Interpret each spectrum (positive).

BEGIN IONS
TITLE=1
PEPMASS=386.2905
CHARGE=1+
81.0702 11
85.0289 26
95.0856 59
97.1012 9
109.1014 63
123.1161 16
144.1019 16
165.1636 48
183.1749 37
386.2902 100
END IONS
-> [M+H]+ of CAR 14:1;O, C21H39NO5 (rule-based lipid annotation). The places of the oxygens and of any double bond are not determined. Eluted at 320 s.
Fragment ions: m/z 81.0702 C6H9+ | m/z 85.0289 C4H5O2+ | m/z 95.0856 C7H11+ | m/z 97.1012 C7H13+ | m/z 109.1014 C8H13+ | m/z 123.1161 C9H15+ | m/z 144.1019 C7H14NO2+ | m/z 165.1636 C12H21+ | m/z 183.1749 C12H23O+ | m/z 386.2902 precursor

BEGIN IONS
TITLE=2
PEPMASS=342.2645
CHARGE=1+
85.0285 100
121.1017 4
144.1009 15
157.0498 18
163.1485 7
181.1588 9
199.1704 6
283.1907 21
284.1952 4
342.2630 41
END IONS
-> Fragments are those of a acylcarnitine. Mass fits CAR 12:1, C19H35NO4, as [M+H]+. Double-bond position and branching are not determined. Eluted at 313 s.
Fragment ions: m/z 85.0285 C4H5O2+ | m/z 157.0498 C7H9O4+ | m/z 163.1485 C12H19+ | m/z 181.1588 C12H21O+ | m/z 283.1907 C16H27O4+ (C3H9N lost) | m/z 342.2630 precursor

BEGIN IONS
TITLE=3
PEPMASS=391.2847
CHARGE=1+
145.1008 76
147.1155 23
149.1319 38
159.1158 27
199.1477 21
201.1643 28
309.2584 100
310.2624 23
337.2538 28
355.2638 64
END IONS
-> C24H38O4, seen as [M+H]+. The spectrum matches 12-Ketolithocholic acid, CC(CCC(=O)O)C1CCC2C3CCC4CC(O)CCC4(C)C3CC(=O)C12C (MSI level 2). No standard was run, so an isomer is possible. Class: Steroids and steroid derivatives. Eluted at 315 s.
Fragment ions: m/z 145.1008 C11H13+ | m/z 149.1319 C11H17+ | m/z 199.1477 C15H19+ | m/z 201.1643 C15H21+ | m/z 309.2584 C23H33+ (CH6O4 lost) | m/z 337.2538 C24H33O+ (3 H2O lost) | m/z 355.2638 C24H35O2+ (2 H2O lost)

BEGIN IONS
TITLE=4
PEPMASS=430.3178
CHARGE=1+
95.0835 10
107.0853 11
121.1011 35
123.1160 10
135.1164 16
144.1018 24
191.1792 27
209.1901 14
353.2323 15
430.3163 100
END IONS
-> Composition C23H44NO6+; not identified further. (p = 0.95). Eluted at 307 s.
Fragment ions: m/z 107.0853 C8H11+ | m/z 121.1011 C9H13+ | m/z 123.1160 C9H15+ | m/z 135.1164 C10H15+ | m/z 144.1018 C7H14NO2+ | m/z 191.1792 C14H23+ | m/z 209.1901 C14H25O+ | m/z 353.2323 C20H33O5+ (C3H11NO lost) | m/z 430.3163 precursor

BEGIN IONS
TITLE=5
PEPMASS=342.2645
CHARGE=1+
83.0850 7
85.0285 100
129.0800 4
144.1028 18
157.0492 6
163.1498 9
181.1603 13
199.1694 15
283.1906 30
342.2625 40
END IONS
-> CAR 12:1, C19H35NO4, [M+H]+; acylcarnitine by its class-specific fragments. The chain is known only by its carbons and double bonds. Eluted at 312 s.
Fragment ions: m/z 83.0850 C6H11+ | m/z 85.0285 C4H5O2+ | m/z 144.1028 C7H14NO2+ | m/z 157.0492 C7H9O4+ | m/z 199.1694 C12H23O2+ | m/z 283.1906 C16H27O4+ (C3H9N lost) | m/z 342.2625 precursor

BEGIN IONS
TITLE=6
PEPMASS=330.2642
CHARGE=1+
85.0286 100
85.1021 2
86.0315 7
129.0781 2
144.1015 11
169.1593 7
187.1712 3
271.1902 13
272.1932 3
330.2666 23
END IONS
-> Fragments are those of a acylcarnitine. Mass fits CAR 11:0, C18H35NO4, as [M+H]+. Eluted at 311 s.
Fragment ions: m/z 85.0286 C4H5O2+ | m/z 144.1015 C7H14NO2+ | m/z 169.1593 C11H21O+ | m/z 271.1902 C15H27O4+ (C3H9N lost) | m/z 330.2666 precursor

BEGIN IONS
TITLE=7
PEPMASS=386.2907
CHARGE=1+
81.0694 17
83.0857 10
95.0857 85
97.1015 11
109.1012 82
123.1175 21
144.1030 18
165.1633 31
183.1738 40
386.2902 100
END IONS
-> Composition C21H40NO5+; not identified further. (p = 1.00). Eluted at 324 s.
Fragment ions: m/z 81.0694 C6H9+ | m/z 83.0857 C6H11+ | m/z 95.0857 C7H11+ | m/z 97.1015 C7H13+ | m/z 109.1012 C8H13+ | m/z 123.1175 C9H15+ | m/z 165.1633 C12H21+ | m/z 183.1738 C12H23O+ | m/z 386.2902 precursor

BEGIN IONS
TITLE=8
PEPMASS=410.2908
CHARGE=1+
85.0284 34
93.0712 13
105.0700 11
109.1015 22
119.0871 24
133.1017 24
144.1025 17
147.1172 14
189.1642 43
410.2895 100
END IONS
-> Level 3: CAR 16:3;O | C23H39NO5 | [M+H]+. Eluted at 330 s.
Fragment ions: m/z 85.0284 C4H5O2+ | m/z 105.0700 C8H9+ | m/z 109.1015 C8H13+ | m/z 133.1017 C10H13+ | m/z 144.1025 C7H14NO2+ | m/z 147.1172 C11H15+ | m/z 189.1642 C14H21+ | m/z 410.2895 precursor

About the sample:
Organism: Acinonyx jubatus
Acquired on: maXis
Treatment: beef-only diet
Extract: 50% methanol
Material: feces
Method: C18 UHPLC, maXis Q-TOF, positive mode
Data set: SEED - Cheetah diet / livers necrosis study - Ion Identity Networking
